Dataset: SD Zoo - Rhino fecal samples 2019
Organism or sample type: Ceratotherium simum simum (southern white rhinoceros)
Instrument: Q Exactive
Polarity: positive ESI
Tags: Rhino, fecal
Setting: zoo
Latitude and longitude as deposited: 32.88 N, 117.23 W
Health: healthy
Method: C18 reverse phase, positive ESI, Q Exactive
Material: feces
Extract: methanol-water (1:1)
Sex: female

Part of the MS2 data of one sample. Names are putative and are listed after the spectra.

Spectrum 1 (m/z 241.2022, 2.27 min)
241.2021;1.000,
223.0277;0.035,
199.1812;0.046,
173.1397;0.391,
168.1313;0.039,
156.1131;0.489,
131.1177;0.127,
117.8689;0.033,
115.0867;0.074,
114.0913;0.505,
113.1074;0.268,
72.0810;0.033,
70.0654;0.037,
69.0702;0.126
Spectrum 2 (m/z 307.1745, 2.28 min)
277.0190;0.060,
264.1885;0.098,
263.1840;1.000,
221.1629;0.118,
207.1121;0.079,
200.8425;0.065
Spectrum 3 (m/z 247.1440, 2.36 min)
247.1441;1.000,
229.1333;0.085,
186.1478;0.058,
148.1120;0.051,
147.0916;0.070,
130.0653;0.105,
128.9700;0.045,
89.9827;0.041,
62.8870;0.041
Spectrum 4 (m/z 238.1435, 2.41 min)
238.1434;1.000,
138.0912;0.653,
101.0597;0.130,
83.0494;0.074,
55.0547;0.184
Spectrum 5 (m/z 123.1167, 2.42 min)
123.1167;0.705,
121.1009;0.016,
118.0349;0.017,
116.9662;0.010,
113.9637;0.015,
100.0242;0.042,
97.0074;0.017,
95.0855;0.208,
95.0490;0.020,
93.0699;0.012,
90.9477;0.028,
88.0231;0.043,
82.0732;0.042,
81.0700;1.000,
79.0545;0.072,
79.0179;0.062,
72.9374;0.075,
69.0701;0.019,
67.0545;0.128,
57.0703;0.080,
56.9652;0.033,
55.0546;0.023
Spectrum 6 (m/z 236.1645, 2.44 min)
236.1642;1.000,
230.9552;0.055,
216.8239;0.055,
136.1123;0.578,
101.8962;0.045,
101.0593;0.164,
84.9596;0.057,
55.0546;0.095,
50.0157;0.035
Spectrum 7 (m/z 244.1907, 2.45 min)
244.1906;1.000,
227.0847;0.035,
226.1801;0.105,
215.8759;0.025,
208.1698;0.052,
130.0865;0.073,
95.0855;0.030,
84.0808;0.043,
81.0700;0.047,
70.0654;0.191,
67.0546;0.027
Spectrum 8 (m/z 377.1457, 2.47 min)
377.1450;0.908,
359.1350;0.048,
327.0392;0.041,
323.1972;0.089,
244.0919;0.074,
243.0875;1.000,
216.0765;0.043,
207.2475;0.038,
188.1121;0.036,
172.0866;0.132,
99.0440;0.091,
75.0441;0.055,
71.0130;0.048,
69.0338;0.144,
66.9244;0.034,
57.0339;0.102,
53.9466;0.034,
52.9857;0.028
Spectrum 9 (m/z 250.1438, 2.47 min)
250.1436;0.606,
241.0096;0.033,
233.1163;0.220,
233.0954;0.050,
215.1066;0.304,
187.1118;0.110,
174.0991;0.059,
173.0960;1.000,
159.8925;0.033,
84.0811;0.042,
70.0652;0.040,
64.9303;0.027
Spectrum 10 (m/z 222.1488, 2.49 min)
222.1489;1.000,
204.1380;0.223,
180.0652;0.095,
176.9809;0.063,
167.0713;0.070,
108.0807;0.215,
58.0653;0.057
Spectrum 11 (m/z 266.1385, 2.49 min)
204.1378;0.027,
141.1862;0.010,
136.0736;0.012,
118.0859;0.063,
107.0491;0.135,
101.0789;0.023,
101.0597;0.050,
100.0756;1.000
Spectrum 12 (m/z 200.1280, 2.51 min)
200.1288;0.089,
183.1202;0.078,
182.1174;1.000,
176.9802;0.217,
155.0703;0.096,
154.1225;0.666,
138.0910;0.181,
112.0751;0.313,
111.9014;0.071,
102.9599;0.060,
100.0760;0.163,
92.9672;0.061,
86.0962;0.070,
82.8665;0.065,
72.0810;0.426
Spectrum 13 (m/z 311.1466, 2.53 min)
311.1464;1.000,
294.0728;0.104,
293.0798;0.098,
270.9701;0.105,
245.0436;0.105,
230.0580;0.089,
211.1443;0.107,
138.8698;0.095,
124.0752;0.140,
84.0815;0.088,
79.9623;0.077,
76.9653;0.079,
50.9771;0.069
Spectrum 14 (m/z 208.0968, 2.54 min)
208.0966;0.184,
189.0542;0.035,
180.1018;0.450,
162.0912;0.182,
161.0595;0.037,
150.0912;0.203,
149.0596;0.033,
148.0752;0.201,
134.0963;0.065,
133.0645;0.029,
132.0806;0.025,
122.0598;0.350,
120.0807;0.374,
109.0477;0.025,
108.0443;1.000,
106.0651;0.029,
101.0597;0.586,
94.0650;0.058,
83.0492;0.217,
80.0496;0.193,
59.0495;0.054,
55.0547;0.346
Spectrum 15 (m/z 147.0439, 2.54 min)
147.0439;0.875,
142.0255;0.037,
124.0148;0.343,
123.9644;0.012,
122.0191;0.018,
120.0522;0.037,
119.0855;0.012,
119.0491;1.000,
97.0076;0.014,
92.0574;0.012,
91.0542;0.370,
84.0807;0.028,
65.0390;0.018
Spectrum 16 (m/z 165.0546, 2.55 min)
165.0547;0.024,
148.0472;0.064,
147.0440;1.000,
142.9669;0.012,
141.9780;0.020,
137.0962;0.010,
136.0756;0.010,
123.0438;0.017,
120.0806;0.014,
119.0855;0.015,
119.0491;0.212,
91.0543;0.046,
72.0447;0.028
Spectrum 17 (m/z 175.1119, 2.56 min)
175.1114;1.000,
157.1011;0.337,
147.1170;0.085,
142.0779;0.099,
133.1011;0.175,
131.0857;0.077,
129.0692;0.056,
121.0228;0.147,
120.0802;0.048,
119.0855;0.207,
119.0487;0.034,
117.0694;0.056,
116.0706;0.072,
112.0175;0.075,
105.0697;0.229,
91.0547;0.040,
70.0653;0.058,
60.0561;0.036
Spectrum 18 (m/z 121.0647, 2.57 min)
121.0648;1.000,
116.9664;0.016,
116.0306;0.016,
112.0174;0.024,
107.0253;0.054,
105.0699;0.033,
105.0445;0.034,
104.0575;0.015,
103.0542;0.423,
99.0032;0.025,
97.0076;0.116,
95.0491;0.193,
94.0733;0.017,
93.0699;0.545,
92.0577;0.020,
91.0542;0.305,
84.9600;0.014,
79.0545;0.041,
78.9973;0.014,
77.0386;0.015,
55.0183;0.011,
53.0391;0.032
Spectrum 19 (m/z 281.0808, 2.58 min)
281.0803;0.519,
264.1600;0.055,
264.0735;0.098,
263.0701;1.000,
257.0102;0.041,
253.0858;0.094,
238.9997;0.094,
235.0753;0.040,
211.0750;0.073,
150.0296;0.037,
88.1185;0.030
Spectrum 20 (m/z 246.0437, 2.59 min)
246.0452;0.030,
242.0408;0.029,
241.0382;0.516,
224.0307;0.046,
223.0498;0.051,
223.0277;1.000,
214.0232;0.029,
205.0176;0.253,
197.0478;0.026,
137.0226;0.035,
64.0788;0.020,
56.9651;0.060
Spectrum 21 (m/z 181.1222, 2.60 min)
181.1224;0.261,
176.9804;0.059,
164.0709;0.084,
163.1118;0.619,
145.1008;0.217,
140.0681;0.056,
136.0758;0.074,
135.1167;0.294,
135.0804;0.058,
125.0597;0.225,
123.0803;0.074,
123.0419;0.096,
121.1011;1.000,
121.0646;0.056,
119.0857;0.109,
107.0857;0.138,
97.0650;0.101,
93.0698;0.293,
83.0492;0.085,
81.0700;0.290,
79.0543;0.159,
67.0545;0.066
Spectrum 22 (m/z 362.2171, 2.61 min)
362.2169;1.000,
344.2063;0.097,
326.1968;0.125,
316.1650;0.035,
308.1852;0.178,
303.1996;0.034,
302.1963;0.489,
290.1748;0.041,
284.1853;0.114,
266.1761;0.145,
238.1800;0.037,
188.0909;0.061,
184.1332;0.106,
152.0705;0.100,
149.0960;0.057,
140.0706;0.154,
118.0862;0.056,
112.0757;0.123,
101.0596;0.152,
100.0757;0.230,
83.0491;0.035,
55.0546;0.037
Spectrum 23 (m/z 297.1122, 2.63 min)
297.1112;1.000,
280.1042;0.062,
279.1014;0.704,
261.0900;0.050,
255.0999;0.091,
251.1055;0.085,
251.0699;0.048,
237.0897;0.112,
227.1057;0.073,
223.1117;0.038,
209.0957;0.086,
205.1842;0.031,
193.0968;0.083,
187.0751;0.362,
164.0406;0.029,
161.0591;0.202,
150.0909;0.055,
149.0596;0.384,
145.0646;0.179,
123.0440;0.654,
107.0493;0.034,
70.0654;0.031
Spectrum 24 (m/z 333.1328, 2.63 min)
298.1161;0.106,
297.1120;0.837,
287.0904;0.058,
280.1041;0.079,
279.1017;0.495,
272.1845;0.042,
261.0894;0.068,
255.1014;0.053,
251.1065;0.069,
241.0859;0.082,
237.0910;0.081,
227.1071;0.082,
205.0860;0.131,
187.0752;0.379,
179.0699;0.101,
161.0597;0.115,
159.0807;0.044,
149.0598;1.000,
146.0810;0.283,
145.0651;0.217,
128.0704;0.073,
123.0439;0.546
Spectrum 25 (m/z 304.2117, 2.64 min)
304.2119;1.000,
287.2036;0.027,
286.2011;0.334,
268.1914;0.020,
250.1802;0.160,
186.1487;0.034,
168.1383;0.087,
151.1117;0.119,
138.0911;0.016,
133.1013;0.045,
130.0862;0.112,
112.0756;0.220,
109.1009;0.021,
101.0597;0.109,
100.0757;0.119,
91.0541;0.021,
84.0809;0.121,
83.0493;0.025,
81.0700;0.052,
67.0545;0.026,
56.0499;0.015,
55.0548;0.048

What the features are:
1 (241.2022): Likely formula C12H24N4O ([M+H]+, ion C12H25N4O+).
Ranked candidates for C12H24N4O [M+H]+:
- CC(=O)NCCCCNC(N)=NCC=C(C)C (29%)
- CC(=O)NCCCCN(CC=C(C)C)C(=N)N (24%)
- not listed (47%)
Annotated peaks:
- 241.2021 C12H25N4O+ (precursor)
- 199.1812 C11H23N2O+
- 173.1397 C7H17N4O+
- 156.1131 C7H14N3O+
- 131.1177 C6H15N2O+
- 115.0867 C5H11N2O+
- 114.0913 C6H12NO+
- 113.1074 C6H13N2+
- 72.0810 C4H10N+
- 70.0654 C4H8N+
- 69.0702 C5H9+
2 (307.1745): Not annotated.
3 (247.1440): Ion formula C14H19N2O2+; adduct and structure open.
Annotated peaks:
- 247.1441 C14H19N2O2+ (precursor)
- 229.1333 C14H17N2O+
- 148.1120 C10H14N+
- 147.0916 C9H11N2+
- 130.0653 C9H8N+
4 (238.1435): Ion formula C13H20NO3+; adduct and structure open.
Ranked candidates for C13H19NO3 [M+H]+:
- 5-hydroxy-N-[2-(4-hydroxyphenyl)ethyl]pentanamide, O=C(CCCCO)NCCc1ccc(O)cc1 (12%)
- 7-Angelylretronecine, CC=C(C)C(=O)OC1CCN2CC=C(CO)C12 (7%)
- not listed (81%)
Annotated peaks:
- 238.1434 C13H20NO3+ (precursor)
- 138.0912 C8H12NO+
- 101.0597 C5H9O2+
- 83.0494 C5H7O+
- 55.0547 C4H7+
5 (123.1167): Ion formula C9H15+; adduct and structure open.
Annotated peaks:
- 123.1167 C9H15+ (precursor)
- 95.0855 C7H11+
- 81.0700 C6H9+
- 79.0545 C6H7+
- 67.0545 C5H7+
- 57.0703 C4H9+
6 (236.1645): Ion formula C14H22NO2+; adduct and structure open.
Annotated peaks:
- 236.1642 C14H22NO2+ (precursor)
- 136.1123 C9H14N+
- 101.0593 C5H9O2+
- 55.0546 C4H7+
7 (244.1907): Ion formula C13H26NO3+; adduct and structure open.
Annotated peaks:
- 244.1906 C13H26NO3+ (precursor)
- 226.1801 C13H24NO2+
- 208.1698 C13H22NO+
- 130.0865 C6H12NO2+
- 95.0855 C7H11+
- 84.0808 C5H10N+
- 81.0700 C6H9+
- 70.0654 C4H8N+
- 67.0546 C5H7+
8 (377.1457): Level 3: C17H20N4O6 | [M+H]+ | Riboflavin or isomer | Cc1cc2nc3c(=O)[nH]c(=O)nc-3n(CC(O)C(O)C(O)CO)c2cc1C.
Annotated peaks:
- 377.1450 C17H21N4O6+ (precursor)
- 359.1350 C17H19N4O5+
- 243.0875 C12H11N4O2+
- 216.0765 C11H10N3O2+
- 172.0866 C10H10N3+
- 99.0440 C5H7O2+
- 75.0441 C3H7O2+
- 71.0130 C3H3O2+
- 69.0338 C4H5O+
- 57.0339 C3H5O+
9 (250.1438): Ion formula C14H20NO3+; adduct and structure open.
Annotated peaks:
- 250.1436 C14H20NO3+ (precursor)
- 233.1163 C14H17O3+
- 215.1066 C14H15O2+
- 187.1118 C13H15O+
- 173.0960 C12H13O+
10 (222.1488): Ion formula C13H20NO2+; adduct and structure open.
Annotated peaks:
- 222.1489 C13H20NO2+ (precursor)
- 204.1380 C13H18NO+
- 108.0807 C7H10N+
- 58.0653 C3H8N+
11 (266.1385): Ion formula C14H20NO4+; adduct and structure open.
Annotated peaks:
- 118.0859 C5H12NO2+
- 107.0491 C7H7O+
- 101.0597 C5H9O2+
- 100.0756 C5H10NO+
12 (200.1280): Likely formula C10H17NO3 ([M+H]+, ion C10H18NO3+).
Ranked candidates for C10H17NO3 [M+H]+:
- 5-(2-oxopiperidin-1-yl)pentanoic acid, O=C(O)CCCCN1CCCCC1=O (48%)
- not listed (52%)
Annotated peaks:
- 200.1288 C10H18NO3+ (precursor)
- 182.1174 C10H16NO2+
- 155.0703 C8H11O3+
- 154.1225 C9H16NO+
- 138.0910 C8H12NO+
- 112.0751 C6H10NO+
- 100.0760 C5H10NO+
- 86.0962 C5H12N+
- 72.0810 C4H10N+
13 (311.1466): Unknown.
14 (208.0968): Ion formula C11H14NO3+; adduct and structure open.
Ranked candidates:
- 5-[2-formyl-5-(hydroxymethyl)pyrrol-1-yl]pentanoic acid, O=Cc1ccc(CO)n1CCCCC(=O)O as [M+H-H2O]+ (in silico) (6%)
- CC(C)C1C(=O)OCc2ccc(C=O)n21 as [M+H]+ (6%)
- CC(CC(=O)O)Cn1c(C=O)ccc1CO as [M+H-H2O]+ (in silico) (3%)
- not listed (85%)
Annotated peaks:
- 208.0966 C11H14NO3+ (precursor)
- 180.1018 C10H14NO2+
- 162.0912 C10H12NO+
- 150.0912 C9H12NO+
- 148.0752 C9H10NO+
- 134.0963 C9H12N+
- 122.0598 C7H8NO+
- 120.0807 C8H10N+
- 108.0443 C6H6NO+
- 101.0597 C5H9O2+
- 94.0650 C6H8N+
- 83.0492 C5H7O+
- 80.0496 C5H6N+
- 59.0495 C3H7O+
- 55.0547 C4H7+
15 (147.0439): Ion formula C9H7O2+; adduct and structure open.
Annotated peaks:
- 147.0439 C9H7O2+ (precursor)
- 119.0491 C8H7O+
- 91.0542 C7H7+
16 (165.0546): Ion formula C9H9O3+; adduct and structure open. Class: Cinnamic acids and derivatives.
Annotated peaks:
- 165.0547 C9H9O3+ (precursor)
- 147.0440 C9H7O2+
- 119.0491 C8H7O+
- 91.0543 C7H7+
17 (175.1119): Precursor ion composition C12H15O+; no structure assigned.
Annotated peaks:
- 175.1114 C12H15O+ (precursor)
- 157.1011 C12H13+
- 147.1170 C11H15+
- 142.0779 C11H10+•
- 133.1011 C10H13+
- 131.0857 C10H11+
- 129.0692 C10H9+
- 119.0855 C9H11+
- 119.0487 C8H7O+
- 117.0694 C9H9+
- 105.0697 C8H9+
- 91.0547 C7H7+
18 (121.0647): Ion formula C8H9O+; adduct and structure open.
Annotated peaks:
- 121.0648 C8H9O+ (precursor)
- 103.0542 C8H7+
- 95.0491 C6H7O+
- 93.0699 C7H9+
- 91.0542 C7H7+
- 79.0545 C6H7+
- 53.0391 C4H5+
19 (281.0808): Likely formula C17H12O4 ([M+H]+, ion C17H13O4+).
Annotated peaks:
- 281.0803 C17H13O4+ (precursor)
- 263.0701 C17H11O3+
- 253.0858 C16H13O3+
- 235.0753 C16H11O2+
- 211.0750 C14H11O2+
20 (246.0437): No confident match or formula.
21 (181.1222): Likely formula C11H16O2 ([M+H]+, ion C11H17O2+).
Ranked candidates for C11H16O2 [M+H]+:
- Dihydroactinidiolide, CC1(C)CCCC2(C)OC(=O)C=C12 (30%)
- 4-(4-methylpent-3-enyl)-2,3-dihydropyran-6-one, CC(C)=CCCC1=CC(=O)OCC1 (5%)
- not listed (65%)
Annotated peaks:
- 181.1224 C11H17O2+ (precursor)
- 163.1118 C11H15O+
- 145.1008 C11H13+
- 135.1167 C10H15+
- 135.0804 C9H11O+
- 125.0597 C7H9O2+
- 123.0803 C8H11O+
- 121.1011 C9H13+
- 121.0646 C8H9O+
- 119.0857 C9H11+
- 107.0857 C8H11+
- 97.0650 C6H9O+
- 93.0698 C7H9+
- 83.0492 C5H7O+
- 81.0700 C6H9+
- 79.0543 C6H7+
- 67.0545 C5H7+
22 (362.2171): Likely formula C17H31NO7 ([M+H]+, ion C17H32NO7+).
Annotated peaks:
- 362.2169 C17H32NO7+ (precursor)
- 344.2063 C17H30NO6+
- 326.1968 C17H28NO5+
- 308.1852 C17H26NO4+
- 302.1963 C15H28NO5+
- 290.1748 C17H24NO3+
- 284.1853 C15H26NO4+
- 238.1800 C14H24NO2+
- 188.0909 C8H14NO4+
- 184.1332 C10H18NO2+
- 152.0705 C8H10NO2+
- 149.0960 C10H13O+
- 140.0706 C7H10NO2+
- 118.0862 C5H12NO2+
- 112.0757 C6H10NO+
- 101.0596 C5H9O2+
- 100.0757 C5H10NO+
- 83.0491 C5H7O+
- 55.0546 C4H7+
23 (297.1122): Ion formula C18H17O4+; adduct and structure open.
Annotated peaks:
- 297.1112 C18H17O4+ (precursor)
- 279.1014 C18H15O3+
- 261.0900 C18H13O2+
- 251.1055 C17H15O2+
- 251.0699 C16H11O3+
- 227.1057 C15H15O2+
- 223.1117 C16H15O+
- 209.0957 C15H13O+
- 187.0751 C12H11O2+
- 161.0591 C10H9O2+
- 149.0596 C9H9O2+
- 145.0646 C10H9O+
- 123.0440 C7H7O2+
- 107.0493 C7H7O+
24 (333.1328): Ion formula C18H21O6+; adduct and structure open.
Annotated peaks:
- 297.1120 C18H17O4+
- 287.0904 C16H15O5+
- 279.1017 C18H15O3+
- 255.1014 C16H15O3+
- 251.1065 C17H15O2+
- 241.0859 C15H13O3+
- 237.0910 C16H13O2+
- 227.1071 C15H15O2+
- 205.0860 C12H13O3+
- 187.0752 C12H11O2+
- 179.0699 C10H11O3+
- 161.0597 C10H9O2+
- 159.0807 C11H11O+
- 149.0598 C9H9O2+
- 145.0651 C10H9O+
- 123.0439 C7H7O2+
25 (304.2117): Likely formula C15H29NO5 ([M+H]+, ion C15H30NO5+).
Ranked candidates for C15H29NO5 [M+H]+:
- O=C(O)CCCCCCCC(O)CNCCCCC(=O)O (in silico) (11%)
- not listed (89%)
Annotated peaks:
- 304.2119 C15H30NO5+ (precursor)
- 286.2011 C15H28NO4+
- 268.1914 C15H26NO3+
- 250.1802 C15H24NO2+
- 186.1487 C10H20NO2+
- 168.1383 C10H18NO+
- 151.1117 C10H15O+
- 138.0911 C8H12NO+
- 133.1013 C10H13+
- 130.0862 C6H12NO2+
- 112.0756 C6H10NO+
- 109.1009 C8H13+
- 101.0597 C5H9O2+
- 100.0757 C5H10NO+
- 91.0541 C7H7+
- 84.0809 C5H10N+
- 83.0493 C5H7O+
- 81.0700 C6H9+
- 67.0545 C5H7+
- 56.0499 C3H6N+
- 55.0548 C4H7+
